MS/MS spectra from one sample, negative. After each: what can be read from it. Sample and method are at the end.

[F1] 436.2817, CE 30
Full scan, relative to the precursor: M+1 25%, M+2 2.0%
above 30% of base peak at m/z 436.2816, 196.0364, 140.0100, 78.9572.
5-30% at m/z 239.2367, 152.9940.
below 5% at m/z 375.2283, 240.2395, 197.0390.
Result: The ion is C21H43NO6P-. Likely class: Glycerophospholipids. (p = 1.00). It comes off at 9.7 min.
Peaks: 436.2816: C21H43NO6P- precursor; 375.2283: C19H36O5P- loss of C2H7NO; 239.2367: C16H31O-; 196.0364: C5H11NO5P-; 152.9940: C3H6O5P-; 140.0100: C2H7NO4P-

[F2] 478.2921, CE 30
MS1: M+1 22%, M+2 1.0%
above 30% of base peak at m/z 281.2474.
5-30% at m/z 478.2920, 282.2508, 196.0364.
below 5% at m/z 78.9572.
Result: lysophosphatidylethanolamine; LPE 18:1; C23H46NO7P; [M-H]-. It comes off at 9.7 min.
Peaks: 478.2920: C23H45NO7P- precursor; 281.2474: C18H33O2-; 196.0364: C5H11NO5P-

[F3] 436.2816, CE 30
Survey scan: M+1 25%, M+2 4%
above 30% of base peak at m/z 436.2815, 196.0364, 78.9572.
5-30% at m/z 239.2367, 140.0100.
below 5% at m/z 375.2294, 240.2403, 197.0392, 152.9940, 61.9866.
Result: The ion is C21H43NO6P-. (p = 1.00). It comes off at 9.8 min.
Peaks: 436.2815: C21H43NO6P- precursor; 375.2294: C19H36O5P- loss of C2H7NO; 239.2367: C16H31O-; 196.0364: C5H11NO5P-; 152.9940: C3H6O5P-; 140.0100: C2H7NO4P-

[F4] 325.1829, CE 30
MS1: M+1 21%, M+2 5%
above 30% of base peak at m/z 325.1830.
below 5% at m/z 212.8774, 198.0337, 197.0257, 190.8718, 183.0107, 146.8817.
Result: Ion C18H29O3S-, likely [M-H]- of C18H30O3S; structure open. (p = 0.98). It comes off at 9.8 min.
Peaks: 325.1830: C18H29O3S- precursor; 198.0337: C9H10O3S-•; 197.0257: C9H9O3S-; 183.0107: C8H7O3S-
Chance of each structure for C18H30O3S [M-H]-: 4-dodecan-3-ylbenzenesulfonic acid, CCCCCCCCCC(CC)c1ccc(S(=O)(=O)O)cc1 (0.17); 4-(2-methylundecan-2-yl)benzenesulfonic acid, CCCCCCCCCC(C)(C)c1ccc(S(=O)(=O)O)cc1 (0.07); 4-(2,4,4,6,6-pentamethylheptan-2-yl)benzenesulfonic acid, CC(C)(C)CC(C)(C)CC(C)(C)c1ccc(S(=O)(=O)O)cc1 (0.05); not listed (0.71)

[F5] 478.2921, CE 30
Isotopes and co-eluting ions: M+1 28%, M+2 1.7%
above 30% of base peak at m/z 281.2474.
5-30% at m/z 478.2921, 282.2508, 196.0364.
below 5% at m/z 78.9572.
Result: [M-H]- of LPE 18:1, C23H46NO7P (rule-based lipid annotation). It comes off at 9.8 min.
Peaks: 478.2921: C23H45NO7P- precursor; 281.2474: C18H33O2-; 196.0364: C5H11NO5P-

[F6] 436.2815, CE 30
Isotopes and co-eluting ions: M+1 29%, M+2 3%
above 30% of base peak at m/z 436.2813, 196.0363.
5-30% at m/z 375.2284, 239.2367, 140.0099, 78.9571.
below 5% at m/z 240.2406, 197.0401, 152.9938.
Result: The ion is C21H43NO6P-. (p = 1.00). It comes off at 9.9 min.
Peaks: 436.2813: C21H43NO6P- precursor; 375.2284: C19H36O5P- loss of C2H7NO; 239.2367: C16H31O-; 196.0363: C5H11NO5P-

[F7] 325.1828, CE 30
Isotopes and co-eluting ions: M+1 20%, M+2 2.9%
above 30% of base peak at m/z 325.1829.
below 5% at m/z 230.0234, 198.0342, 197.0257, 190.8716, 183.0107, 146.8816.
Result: Ion C18H29O3S-, likely [M-H]- of C18H30O3S; structure open. (p = 0.96). It comes off at 9.9 min.
Peaks: 325.1829: C18H29O3S- precursor; 198.0342: C9H10O3S-•; 197.0257: C9H9O3S-; 183.0107: C8H7O3S-
Chance of each structure for C18H30O3S [M-H]-: 4-dodecan-3-ylbenzenesulfonic acid, CCCCCCCCCC(CC)c1ccc(S(=O)(=O)O)cc1 (0.28); not listed (0.72)

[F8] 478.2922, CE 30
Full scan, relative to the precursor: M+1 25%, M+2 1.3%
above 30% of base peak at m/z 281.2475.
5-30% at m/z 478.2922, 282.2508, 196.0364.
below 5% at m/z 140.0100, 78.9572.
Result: LPE 18:1, C23H46NO7P, [M-H]-; lysophosphatidylethanolamine by its class-specific fragments. It comes off at 9.9 min.
Peaks: 478.2922: C23H45NO7P- precursor; 281.2475: C18H33O2-; 196.0364: C5H11NO5P-

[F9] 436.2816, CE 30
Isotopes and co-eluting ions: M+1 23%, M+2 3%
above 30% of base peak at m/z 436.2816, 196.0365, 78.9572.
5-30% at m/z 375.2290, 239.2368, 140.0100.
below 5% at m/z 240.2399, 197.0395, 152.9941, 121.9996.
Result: The ion is C21H43NO6P-. (p = 1.00). It comes off at 10.0 min.
Peaks: 436.2816: C21H43NO6P- precursor; 375.2290: C19H36O5P- loss of C2H7NO; 239.2368: C16H31O-; 196.0365: C5H11NO5P-; 152.9941: C3H6O5P-; 140.0100: C2H7NO4P-

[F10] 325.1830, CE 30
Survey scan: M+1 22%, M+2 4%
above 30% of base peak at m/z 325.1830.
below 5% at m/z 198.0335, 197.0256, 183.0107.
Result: Ion C18H29O3S-, likely [M-H]- of C18H30O3S; structure open. (p = 0.99). It comes off at 10.0 min.
Peaks: 325.1830: C18H29O3S- precursor; 198.0335: C9H10O3S-•; 197.0256: C9H9O3S-; 183.0107: C8H7O3S-
Chance of each structure for C18H30O3S [M-H]-: 4-dodecan-3-ylbenzenesulfonic acid, CCCCCCCCCC(CC)c1ccc(S(=O)(=O)O)cc1 (0.28); not listed (0.72)

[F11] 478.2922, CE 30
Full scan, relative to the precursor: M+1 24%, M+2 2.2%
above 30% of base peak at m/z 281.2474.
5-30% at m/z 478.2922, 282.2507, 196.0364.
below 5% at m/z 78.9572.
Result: lysophosphatidylethanolamine; LPE 18:1; C23H46NO7P; [M-H]-. It comes off at 10.0 min.
Peaks: 478.2922: C23H45NO7P- precursor; 281.2474: C18H33O2-; 196.0364: C5H11NO5P-

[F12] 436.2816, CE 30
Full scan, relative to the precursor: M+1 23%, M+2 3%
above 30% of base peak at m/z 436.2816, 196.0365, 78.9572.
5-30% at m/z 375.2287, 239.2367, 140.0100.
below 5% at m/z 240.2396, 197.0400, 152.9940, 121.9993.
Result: The ion is C21H43NO6P-. (p = 1.00). It comes off at 10.1 min.
Peaks: 436.2816: C21H43NO6P- precursor; 375.2287: C19H36O5P- loss of C2H7NO; 239.2367: C16H31O-; 196.0365: C5H11NO5P-; 152.9940: C3H6O5P-; 140.0100: C2H7NO4P-

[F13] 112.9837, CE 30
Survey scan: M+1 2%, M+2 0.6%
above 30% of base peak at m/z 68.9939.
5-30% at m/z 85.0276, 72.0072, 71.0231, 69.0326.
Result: No confident match or formula. It comes off at 10.1 min.

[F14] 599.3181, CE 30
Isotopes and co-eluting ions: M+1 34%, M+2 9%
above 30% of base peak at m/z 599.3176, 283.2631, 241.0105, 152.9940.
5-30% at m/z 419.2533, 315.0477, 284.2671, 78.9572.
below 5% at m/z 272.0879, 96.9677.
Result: Fragments are those of a lysophosphatidylinositol. Mass fits LPI 18:0, C27H53O12P, as [M-H]-. It comes off at 10.1 min.
Peaks: 599.3176: C27H52O12P- precursor; 419.2533: C21H40O6P-; 283.2631: C18H35O2-; 241.0105: C6H10O8P-; 152.9940: C3H6O5P-

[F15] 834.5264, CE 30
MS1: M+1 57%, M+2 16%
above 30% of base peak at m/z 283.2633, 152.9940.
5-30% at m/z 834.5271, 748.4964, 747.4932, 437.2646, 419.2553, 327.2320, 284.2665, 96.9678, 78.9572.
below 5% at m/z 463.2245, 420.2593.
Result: Lipid: PS 18:0_22:6 (C46H78NO10P, [M-H]-). It comes off at 10.1 min.
Peaks: 834.5271: C46H77NO10P- precursor; 747.4932: C43H72O8P- loss of C3H5NO2; 437.2646: C21H42O7P-; 283.2633: C18H35O2-; 152.9940: C3H6O5P-

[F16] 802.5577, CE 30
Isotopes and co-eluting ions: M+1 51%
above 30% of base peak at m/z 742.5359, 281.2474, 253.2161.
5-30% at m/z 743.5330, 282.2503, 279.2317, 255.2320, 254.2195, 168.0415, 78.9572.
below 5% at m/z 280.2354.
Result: [M+HCOO]- of PC 16:1_18:1, C42H80NO8P (rule-based lipid annotation). It comes off at 10.1 min.
Peaks: 742.5359: C41H77NO8P- loss of C2H4O2; 281.2474: C18H33O2-; 279.2317: C18H31O2-; 255.2320: C16H31O2-; 253.2161: C16H29O2-; 168.0415: C4H11NO4P-

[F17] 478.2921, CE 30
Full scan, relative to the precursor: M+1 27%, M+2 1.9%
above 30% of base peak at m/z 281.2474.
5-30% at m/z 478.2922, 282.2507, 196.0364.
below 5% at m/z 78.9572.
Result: Lipid: LPE 18:1 (C23H46NO7P, [M-H]-). It comes off at 10.1 min.
Peaks: 478.2922: C23H45NO7P- precursor; 281.2474: C18H33O2-; 196.0364: C5H11NO5P-

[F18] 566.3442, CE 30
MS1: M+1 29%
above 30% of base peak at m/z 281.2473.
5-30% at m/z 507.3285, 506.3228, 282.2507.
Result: LPC 18:1, C26H52NO7P, [M+HCOO]-; lysophosphatidylcholine by its class-specific fragments. It comes off at 10.1 min.
Peaks: 506.3228: C25H49NO7P- loss of C2H4O2; 281.2473: C18H33O2-

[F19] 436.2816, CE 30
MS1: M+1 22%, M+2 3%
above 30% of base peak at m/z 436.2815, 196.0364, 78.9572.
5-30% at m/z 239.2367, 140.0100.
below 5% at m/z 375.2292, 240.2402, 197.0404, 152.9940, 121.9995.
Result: The ion is C21H43NO6P-. (p = 1.00). It comes off at 10.2 min.
Peaks: 436.2815: C21H43NO6P- precursor; 375.2292: C19H36O5P- loss of C2H7NO; 239.2367: C16H31O-; 196.0364: C5H11NO5P-; 152.9940: C3H6O5P-; 140.0100: C2H7NO4P-

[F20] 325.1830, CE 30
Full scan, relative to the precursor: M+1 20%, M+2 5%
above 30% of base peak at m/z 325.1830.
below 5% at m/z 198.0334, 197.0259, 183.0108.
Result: Ion C18H29O3S-, likely [M-H]- of C18H30O3S; structure open. (p = 0.99). It comes off at 10.2 min.
Peaks: 325.1830: C18H29O3S- precursor; 198.0334: C9H10O3S-•; 197.0259: C9H9O3S-; 183.0108: C8H7O3S-
Chance of each structure for C18H30O3S [M-H]-: 4-dodecan-3-ylbenzenesulfonic acid, CCCCCCCCCC(CC)c1ccc(S(=O)(=O)O)cc1 (0.28); not listed (0.72)

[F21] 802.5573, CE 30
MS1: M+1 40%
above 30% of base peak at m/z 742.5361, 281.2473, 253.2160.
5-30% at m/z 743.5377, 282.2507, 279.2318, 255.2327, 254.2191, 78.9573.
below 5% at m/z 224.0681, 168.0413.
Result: phosphatidylcholine; PC 16:1_18:1; C42H80NO8P; [M+HCOO]-. It comes off at 10.2 min.
Peaks: 742.5361: C41H77NO8P- loss of C2H4O2; 281.2473: C18H33O2-; 279.2318: C18H31O2-; 253.2160: C16H29O2-; 168.0413: C4H11NO4P-

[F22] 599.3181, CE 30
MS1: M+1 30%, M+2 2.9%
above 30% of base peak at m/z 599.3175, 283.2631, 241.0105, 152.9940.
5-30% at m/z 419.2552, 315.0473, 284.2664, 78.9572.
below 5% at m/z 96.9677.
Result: Level 3: LPI 18:0 | C27H53O12P | [M-H]-. It comes off at 10.2 min.
Peaks: 599.3175: C27H52O12P- precursor; 419.2552: C21H40O6P-; 315.0473: C9H16O10P-; 283.2631: C18H35O2-; 241.0105: C6H10O8P-; 152.9940: C3H6O5P-

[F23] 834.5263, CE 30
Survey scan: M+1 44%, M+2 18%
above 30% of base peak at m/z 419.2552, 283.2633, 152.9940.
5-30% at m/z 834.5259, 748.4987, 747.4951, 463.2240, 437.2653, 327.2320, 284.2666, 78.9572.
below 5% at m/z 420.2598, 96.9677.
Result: [M-H]- of PS 18:0_22:6, C46H78NO10P (rule-based lipid annotation). It comes off at 10.2 min.
Peaks: 834.5259: C46H77NO10P- precursor; 463.2240: C25H36O6P-; 437.2653: C21H42O7P-; 419.2552: C21H40O6P-; 283.2633: C18H35O2-; 152.9940: C3H6O5P-

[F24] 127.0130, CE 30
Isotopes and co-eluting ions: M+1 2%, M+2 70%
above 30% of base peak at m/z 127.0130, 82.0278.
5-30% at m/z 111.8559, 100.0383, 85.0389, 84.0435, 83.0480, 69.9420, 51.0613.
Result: Not annotated. It comes off at 10.2 min.

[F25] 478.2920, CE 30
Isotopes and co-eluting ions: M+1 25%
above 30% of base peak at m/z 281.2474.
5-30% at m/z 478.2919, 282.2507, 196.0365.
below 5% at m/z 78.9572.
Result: Lipid: LPE 18:1 (C23H46NO7P, [M-H]-). It comes off at 10.2 min.
Peaks: 478.2919: C23H45NO7P- precursor; 281.2474: C18H33O2-; 196.0365: C5H11NO5P-

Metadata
Organism or sample type: Homo sapiens
Treatment: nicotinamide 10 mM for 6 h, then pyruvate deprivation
Strain: RKO
Time: 72 h pyruvate deprivation
Material: colorectal cancer cells
Method: negative mode, HSS T3 reversed phase
Genotype: SIRT3 knockdown (shSIRT3)
Data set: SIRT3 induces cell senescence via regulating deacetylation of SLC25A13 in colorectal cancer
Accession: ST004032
